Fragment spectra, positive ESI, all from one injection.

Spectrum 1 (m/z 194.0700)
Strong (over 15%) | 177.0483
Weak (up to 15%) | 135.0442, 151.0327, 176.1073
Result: Not annotated. Eluted at 3.0 min.

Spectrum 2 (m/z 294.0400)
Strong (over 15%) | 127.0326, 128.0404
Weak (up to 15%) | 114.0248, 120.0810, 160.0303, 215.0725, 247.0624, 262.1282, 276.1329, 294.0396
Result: Not annotated. Eluted at 2.5 min.

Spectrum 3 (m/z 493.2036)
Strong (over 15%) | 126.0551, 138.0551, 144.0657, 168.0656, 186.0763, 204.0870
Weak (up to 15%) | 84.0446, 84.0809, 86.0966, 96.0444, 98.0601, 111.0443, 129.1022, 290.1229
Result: Ion formula C20H33N2O12+; adduct and structure open. Class: Organooxygen compounds. Eluted at 2.6 min.
Assigned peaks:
- 84.0446: C4H6NO+
- 84.0809: C5H10N+
- 96.0444: C5H6NO+
- 98.0601: C5H8NO+
- 126.0551: C6H8NO2+
- 138.0551: C7H8NO2+
- 144.0657: C6H10NO3+
- 168.0656: C8H10NO3+
- 186.0763: C8H12NO4+
- 204.0870: C8H14NO5+

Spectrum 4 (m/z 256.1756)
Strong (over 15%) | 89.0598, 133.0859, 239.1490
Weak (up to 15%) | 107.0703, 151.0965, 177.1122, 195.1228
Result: [M+NH4]+ of C10H22O6: pentaethylene glycol, OCCOCCOCCOCCOCCO. Class: Organooxygen compounds. Eluted at 2.3 min.
Assigned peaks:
- 89.0598: C4H9O2+ (piece *CCOCCO)
- 133.0859: C6H13O3+ (piece *CCOCCOCCO)
- 151.0965: C6H15O4+ (piece *OCCOCCOCCO)
- 177.1122: C8H17O4+ (piece *CCOCCOCCOCCO)
- 195.1228: C8H19O5+ (piece *OCCOCCOCCOCCO)
- 239.1490: C10H23O6+
Possible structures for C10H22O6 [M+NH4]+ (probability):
- pentaethylene glycol, OCCOCCOCCOCCOCCO, p=0.91
- other, p=0.09

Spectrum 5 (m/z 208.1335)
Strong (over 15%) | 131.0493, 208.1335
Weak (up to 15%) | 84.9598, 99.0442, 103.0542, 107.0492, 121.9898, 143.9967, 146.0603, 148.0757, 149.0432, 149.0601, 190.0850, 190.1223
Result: Ion formula C12H18NO2+; adduct and structure open. Eluted at 2.1 min.
Assigned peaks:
- 99.0442: C5H7O2+
- 103.0542: C8H7+
- 107.0492: C7H7O+
- 131.0493: C9H7O+
- 146.0603: C9H8NO+
- 148.0757: C9H10NO+
- 149.0601: C9H9O2+
- 190.1223: C12H16NO+
- 208.1335: C12H18NO2+ precursor

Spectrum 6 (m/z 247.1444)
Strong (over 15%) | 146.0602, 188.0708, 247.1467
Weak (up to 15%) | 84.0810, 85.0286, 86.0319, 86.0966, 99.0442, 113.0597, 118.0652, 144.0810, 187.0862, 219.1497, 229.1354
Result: Not annotated. Eluted at 3.1 min.

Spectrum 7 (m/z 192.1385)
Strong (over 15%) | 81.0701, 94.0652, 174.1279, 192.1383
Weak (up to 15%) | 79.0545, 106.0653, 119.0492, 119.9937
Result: Ion C12H18NO+, likely [M+H]+ of C12H17NO; structure open. Eluted at 3.0 min.
Assigned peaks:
- 81.0701: C6H9+
- 94.0652: C6H8N+
- 119.0492: C8H7O+
- 174.1279: C12H16N+
- 192.1383: C12H18NO+ precursor

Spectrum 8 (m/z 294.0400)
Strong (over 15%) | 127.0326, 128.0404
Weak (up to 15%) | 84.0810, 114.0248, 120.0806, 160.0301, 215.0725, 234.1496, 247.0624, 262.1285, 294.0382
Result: No confident match or formula. Eluted at 2.3 min.

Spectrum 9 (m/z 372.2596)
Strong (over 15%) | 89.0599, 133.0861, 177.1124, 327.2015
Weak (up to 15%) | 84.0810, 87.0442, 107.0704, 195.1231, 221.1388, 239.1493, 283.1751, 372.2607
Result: Ion C16H38NO8+, likely [M+NH4]+ of C16H34O8; structure open. Class: Organooxygen compounds. Eluted at 3.2 min.
Assigned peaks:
- 89.0599: C4H9O2+
- 133.0861: C6H13O3+
- 177.1124: C8H17O4+
- 239.1493: C10H23O6+
- 283.1751: C12H27O7+
- 327.2015: C14H31O8+
- 372.2607: C16H38NO8+ precursor
Possible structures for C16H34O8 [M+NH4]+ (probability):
- CCOCCOCCOCCOCCOCCOCCOCCO, p=0.20
- other, p=0.80

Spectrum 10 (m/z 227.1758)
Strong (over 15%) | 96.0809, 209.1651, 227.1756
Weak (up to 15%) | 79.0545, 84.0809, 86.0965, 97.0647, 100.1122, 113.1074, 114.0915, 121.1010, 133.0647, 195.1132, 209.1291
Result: Ion formula C12H23N2O2+; adduct and structure open. Eluted at 2.4 min.
Assigned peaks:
- 79.0545: C6H7+
- 84.0809: C5H10N+
- 86.0965: C5H12N+
- 96.0809: C6H10N+
- 97.0647: C6H9O+
- 100.1122: C6H14N+
- 113.1074: C6H13N2+
- 114.0915: C6H12NO+
- 121.1010: C9H13+
- 209.1651: C12H21N2O+
- 227.1756: C12H23N2O2+ precursor

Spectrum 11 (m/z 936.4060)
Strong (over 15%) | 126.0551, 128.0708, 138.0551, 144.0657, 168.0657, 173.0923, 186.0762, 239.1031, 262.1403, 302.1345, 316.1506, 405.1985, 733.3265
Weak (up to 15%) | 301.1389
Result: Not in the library, but it fragments like (NAG)(anNAM)-AemG (CC(=O)NC1C(OC2C3COC(O3)C(NC(C)=O)C2OC(C)C(=O)NC(C)C(=O)NC(CCC(=O)NC(CCCC(N)C(=O)O)C(=O)NCC(=O)O)C(=O)O)OC(CO)C(O)C1O) offset by +28.0313 = +C2H4. Ion C38H62N7O20+, neutral C38H61N7O20. Treat the relationship as a lead only. Eluted at 3.0 min.
Assigned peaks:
- 126.0551: C6H8NO2+
- 128.0708: C6H10NO2+
- 138.0551: C7H8NO2+
- 144.0657: C6H10NO3+
- 168.0657: C8H10NO3+
- 173.0923: C7H13N2O3+
- 186.0762: C8H12NO4+
- 239.1031: C11H15N2O4+
- 301.1389: C13H21N2O6+
- 302.1345: C12H20N3O6+
- 405.1985: C16H29N4O8+
- 733.3265: C30H49N6O15+

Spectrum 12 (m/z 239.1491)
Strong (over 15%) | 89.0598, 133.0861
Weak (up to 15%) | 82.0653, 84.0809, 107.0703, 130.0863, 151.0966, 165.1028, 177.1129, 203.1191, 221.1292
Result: Ion formula C10H23O6+; adduct and structure open. Class: Organooxygen compounds. Possibly formed in the source. Eluted at 2.2 min.
Assigned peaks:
- 89.0598: C4H9O2+
- 133.0861: C6H13O3+
- 177.1129: C8H17O4+

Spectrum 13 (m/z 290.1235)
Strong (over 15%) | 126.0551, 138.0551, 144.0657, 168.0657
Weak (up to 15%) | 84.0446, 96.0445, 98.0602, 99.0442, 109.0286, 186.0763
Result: Ion formula C12H20NO7+; adduct and structure open. Class: Organooxygen compounds. Eluted at 2.5 min.
Assigned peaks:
- 84.0446: C4H6NO+
- 96.0445: C5H6NO+
- 98.0602: C5H8NO+
- 126.0551: C6H8NO2+
- 138.0551: C7H8NO2+
- 144.0657: C6H10NO3+
- 168.0657: C8H10NO3+
- 186.0763: C8H12NO4+

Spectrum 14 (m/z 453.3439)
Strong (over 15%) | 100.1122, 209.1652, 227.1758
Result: Ion formula C24H45N4O4+; adduct and structure open. Eluted at 2.9 min.
Assigned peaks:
- 100.1122: C6H14N+
- 209.1652: C12H21N2O+
- 227.1758: C12H23N2O2+

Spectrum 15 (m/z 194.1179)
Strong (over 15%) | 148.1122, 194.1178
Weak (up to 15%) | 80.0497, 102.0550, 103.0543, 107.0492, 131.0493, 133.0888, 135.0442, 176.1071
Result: Ion C11H16NO2+, likely [M+H]+ of C11H15NO2; structure open. Class: Carboxylic acids and derivatives. Eluted at 2.2 min.
Assigned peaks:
- 80.0497: C5H6N+
- 103.0543: C8H7+
- 131.0493: C9H7O+
- 148.1122: C10H14N+
- 176.1071: C11H14NO+
- 194.1178: C11H16NO2+ precursor
Possible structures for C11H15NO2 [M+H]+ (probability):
- N,N-Dimethyl-phenylalanine, CN(C)C(Cc1ccccc1)C(=O)O, p=0.35
- other, p=0.65

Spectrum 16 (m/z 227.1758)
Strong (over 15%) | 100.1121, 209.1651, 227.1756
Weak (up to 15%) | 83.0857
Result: Ion formula C12H23N2O2+; adduct and structure open. Eluted at 2.8 min.
Assigned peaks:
- 83.0857: C6H11+
- 100.1121: C6H14N+
- 209.1651: C12H21N2O+
- 227.1756: C12H23N2O2+ precursor

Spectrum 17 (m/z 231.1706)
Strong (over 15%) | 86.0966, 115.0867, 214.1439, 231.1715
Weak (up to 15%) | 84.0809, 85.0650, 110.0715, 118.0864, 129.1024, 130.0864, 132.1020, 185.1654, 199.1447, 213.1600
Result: Ion C11H23N2O3+, likely [M+H]+ of C11H22N2O3; structure open. Class: Carboxylic acids and derivatives. Eluted at 2.4 min.
Assigned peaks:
- 84.0809: C5H10N+
- 86.0966: C5H12N+
- 115.0867: C5H11N2O+
- 129.1024: C6H13N2O+
- 130.0864: C6H12NO2+
- 132.1020: C6H14NO2+
- 185.1654: C10H21N2O+
- 199.1447: C10H19N2O2+
- 213.1600: C11H21N2O2+
- 214.1439: C11H20NO3+
- 231.1715: C11H23N2O3+ precursor

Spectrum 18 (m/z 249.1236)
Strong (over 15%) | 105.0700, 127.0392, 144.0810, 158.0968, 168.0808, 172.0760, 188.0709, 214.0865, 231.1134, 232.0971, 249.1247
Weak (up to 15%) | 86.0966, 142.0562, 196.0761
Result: Ion C13H17N2O3+, likely [M+H]+ of C13H16N2O3; structure open. Eluted at 2.8 min.
Assigned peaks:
- 86.0966: C5H12N+
- 105.0700: C8H9+
- 127.0392: C6H7O3+
- 144.0810: C10H10N+
- 158.0968: C11H12N+
- 168.0808: C12H10N+
- 172.0760: C11H10NO+
- 188.0709: C11H10NO2+
- 196.0761: C13H10NO+
- 214.0865: C13H12NO2+
- 231.1134: C13H15N2O2+
- 232.0971: C13H14NO3+
- 249.1247: C13H17N2O3+ precursor
Possible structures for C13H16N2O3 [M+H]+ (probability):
- 2-amino-3-[2-(2-hydroxyethyl)-1H-indol-3-yl]propanoic acid, NC(Cc1c(CCO)[nH]c2ccccc12)C(=O)O, p=0.19
- NC(CC12OCCC1Nc1ccccc12)C(=O)O, p=0.03
- NC(CC12CCOC1Nc1ccccc12)C(=O)O, p=0.03
- other, p=0.75

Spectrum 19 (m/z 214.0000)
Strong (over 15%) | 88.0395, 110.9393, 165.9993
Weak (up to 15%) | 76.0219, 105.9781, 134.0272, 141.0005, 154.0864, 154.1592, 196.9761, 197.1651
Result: Unknown. Eluted at 3.2 min.

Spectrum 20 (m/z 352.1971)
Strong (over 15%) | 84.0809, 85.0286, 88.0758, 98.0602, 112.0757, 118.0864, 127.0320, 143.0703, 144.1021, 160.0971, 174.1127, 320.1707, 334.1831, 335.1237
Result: Ion formula C15H30NO8+; adduct and structure open. Class: Organooxygen compounds. Eluted at 2.3 min.
Assigned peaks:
- 84.0809: C5H10N+
- 85.0286: C4H5O2+
- 88.0758: C4H10NO+
- 98.0602: C5H8NO+
- 112.0757: C6H10NO+
- 118.0864: C5H12NO2+
- 143.0703: C7H11O3+
- 144.1021: C7H14NO2+
- 160.0971: C7H14NO3+
- 174.1127: C8H16NO3+
- 320.1707: C14H26NO7+

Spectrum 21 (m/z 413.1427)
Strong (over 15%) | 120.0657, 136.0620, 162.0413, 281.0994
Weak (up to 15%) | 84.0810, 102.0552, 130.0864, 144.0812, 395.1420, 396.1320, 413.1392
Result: Level 3: C15H20N6O8 | [M+H]+ | N6-Threonylcarbamoyladenosine or isomer | CC(O)C(NC(=O)Nc1ncnc2c1ncn2C1OC(CO)C(O)C1O)C(=O)O. Compound class: Nucleosides, nucleotides, and analogues > Purine nucleosides. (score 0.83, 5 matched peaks). Eluted at 2.9 min.
Assigned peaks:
- 102.0552: C4H8NO2+
- 120.0657: C4H10NO3+
- 136.0620: C5H6N5+
- 162.0413: C6H4N5O+
- 281.0994: C10H13N6O4+
- 413.1392: C15H21N6O8+ precursor

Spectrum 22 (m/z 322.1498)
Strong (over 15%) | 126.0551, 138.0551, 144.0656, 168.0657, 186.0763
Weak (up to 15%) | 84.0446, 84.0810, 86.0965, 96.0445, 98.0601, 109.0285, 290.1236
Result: Ion C13H24NO8+, likely [M+H]+ of C13H23NO8; structure open. Class: Organooxygen compounds. Eluted at 3.1 min.
Assigned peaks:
- 84.0446: C4H6NO+
- 96.0445: C5H6NO+
- 98.0601: C5H8NO+
- 126.0551: C6H8NO2+
- 138.0551: C7H8NO2+
- 144.0656: C6H10NO3+
- 168.0657: C8H10NO3+
- 186.0763: C8H12NO4+
- 290.1236: C12H20NO7+
Possible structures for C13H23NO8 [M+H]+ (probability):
- COC(=O)C(C)OC1C(O)C(CO)OC(OC)C1NC(C)=O, p=0.30
- CC(=O)NC1C(OCCCCC(=O)O)OC(CO)C(O)C1O, p=0.03
- other, p=0.67

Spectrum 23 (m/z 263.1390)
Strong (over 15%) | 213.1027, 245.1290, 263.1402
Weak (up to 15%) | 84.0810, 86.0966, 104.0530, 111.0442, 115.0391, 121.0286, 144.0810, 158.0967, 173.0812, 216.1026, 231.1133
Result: Ion formula C14H19N2O3+; adduct and structure open. Eluted at 2.9 min.
Assigned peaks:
- 84.0810: C5H10N+
- 86.0966: C5H12N+
- 111.0442: C6H7O2+
- 115.0391: C5H7O3+
- 121.0286: C7H5O2+
- 144.0810: C10H10N+
- 158.0967: C11H12N+
- 213.1027: C13H13N2O+
- 216.1026: C13H14NO2+
- 231.1133: C13H15N2O2+
- 245.1290: C14H17N2O2+
- 263.1402: C14H19N2O3+ precursor

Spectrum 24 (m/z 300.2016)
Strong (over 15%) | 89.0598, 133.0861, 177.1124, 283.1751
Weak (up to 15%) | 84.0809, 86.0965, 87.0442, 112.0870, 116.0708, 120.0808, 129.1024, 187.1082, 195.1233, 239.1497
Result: [M+NH4]+ of C12H26O7: Hexaethylene glycol, OCCOCCOCCOCCOCCOCCO. Class: Organooxygen compounds. Eluted at 2.9 min.
Assigned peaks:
- 89.0598: C4H9O2+ (piece *CCOCCO)
- 133.0861: C6H13O3+ (piece *CCOCCOCCO)
- 195.1233: C8H19O5+ (piece *OCCOCCOCCOCCO)
- 283.1751: C12H27O7+
Possible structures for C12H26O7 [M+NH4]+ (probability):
- Hexaethylene glycol, OCCOCCOCCOCCOCCOCCO, p=0.93
- other, p=0.07

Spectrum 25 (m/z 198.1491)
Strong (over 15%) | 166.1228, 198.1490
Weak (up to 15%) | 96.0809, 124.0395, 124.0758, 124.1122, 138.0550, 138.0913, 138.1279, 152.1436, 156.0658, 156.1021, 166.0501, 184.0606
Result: Ion formula C11H20NO2+; adduct and structure open. Eluted at 2.6 min.
Assigned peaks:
- 96.0809: C6H10N+
- 124.0758: C7H10NO+
- 124.1122: C8H14N+
- 138.0913: C8H12NO+
- 138.1279: C9H16N+
- 152.1436: C10H18N+
- 156.1021: C8H14NO2+
- 166.1228: C10H16NO+
- 198.1490: C11H20NO2+ precursor

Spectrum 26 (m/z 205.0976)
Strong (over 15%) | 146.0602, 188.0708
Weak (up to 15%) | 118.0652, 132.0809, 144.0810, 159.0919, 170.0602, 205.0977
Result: [M+H]+, C11H12N2O2, C(N)(Cc1c[nH]c2ccccc12)C(=O)O, Tryptophan [level 2] Ambiguous: O=C(O)CNCc1c[nH]c2ccccc12 fits too. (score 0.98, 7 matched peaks). Eluted at 2.5 min.
Assigned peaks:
- 118.0652: C8H8N+
- 132.0809: C9H10N+
- 144.0810: C10H10N+
- 146.0602: C9H8NO+
- 159.0919: C10H11N2+
- 170.0602: C11H8NO+
- 188.0708: C11H10NO2+
- 205.0977: C11H13N2O2+ precursor

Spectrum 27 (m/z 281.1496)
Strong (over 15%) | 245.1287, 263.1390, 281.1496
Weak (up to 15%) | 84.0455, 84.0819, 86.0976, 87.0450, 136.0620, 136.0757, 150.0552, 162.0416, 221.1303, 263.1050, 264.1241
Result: Ion formula C14H21N2O4+; adduct and structure open. Eluted at 2.1 min.
Assigned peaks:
- 150.0552: C8H8NO2+
- 245.1287: C14H17N2O2+
- 263.1390: C14H19N2O3+
- 264.1241: C14H18NO4+
- 281.1496: C14H21N2O4+ precursor
Possible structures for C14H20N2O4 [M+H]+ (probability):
- NCCCC(NC(Cc1ccccc1)C(=O)O)C(=O)O, p=0.16
- 2,5-bis(propylamino)terephthalic acid, CCCNc1cc(C(=O)O)c(NCCC)cc1C(=O)O, p=0.09
- other, p=0.75

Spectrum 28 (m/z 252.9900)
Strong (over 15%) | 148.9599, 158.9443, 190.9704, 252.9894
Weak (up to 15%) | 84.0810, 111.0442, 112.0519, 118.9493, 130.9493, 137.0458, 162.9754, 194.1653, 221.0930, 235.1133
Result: No annotation. Eluted at 2.1 min.

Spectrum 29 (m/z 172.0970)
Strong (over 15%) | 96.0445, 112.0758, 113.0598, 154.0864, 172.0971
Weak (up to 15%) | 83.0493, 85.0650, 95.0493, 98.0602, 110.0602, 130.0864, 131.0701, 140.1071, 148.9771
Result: Ion formula C8H14NO3+; adduct and structure open. Eluted at 2.2 min.
Assigned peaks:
- 83.0493: C5H7O+
- 85.0650: C5H9O+
- 95.0493: C6H7O+
- 96.0445: C5H6NO+
- 98.0602: C5H8NO+
- 110.0602: C6H8NO+
- 112.0758: C6H10NO+
- 113.0598: C6H9O2+
- 130.0864: C6H12NO2+
- 131.0701: C6H11O3+
- 154.0864: C8H12NO2+
- 172.0971: C8H14NO3+ precursor

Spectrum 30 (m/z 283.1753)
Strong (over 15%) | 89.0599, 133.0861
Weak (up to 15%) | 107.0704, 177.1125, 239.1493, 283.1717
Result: Neutral formula C12H26O7 ([M+H]+); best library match Hexaethylene glycol, SMILES OCCOCCOCCOCCOCCOCCO. No standard was run, so an isomer is possible. Class: Organooxygen compounds. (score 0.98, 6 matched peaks). Eluted at 2.8 min.
Assigned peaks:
- 89.0599: C4H9O2+ (piece *CCOCCO)
- 133.0861: C6H13O3+ (piece *CCOCCOCCO)
- 177.1125: C8H17O4+ (piece *CCOCCOCCOCCO)
- 239.1493: C10H23O6+

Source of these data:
Source given for the study: environmental samples
Instrument: Q Exactive
Extract: solid-phase extraction (PPL)
Setting: coral reef, Moorea
Material: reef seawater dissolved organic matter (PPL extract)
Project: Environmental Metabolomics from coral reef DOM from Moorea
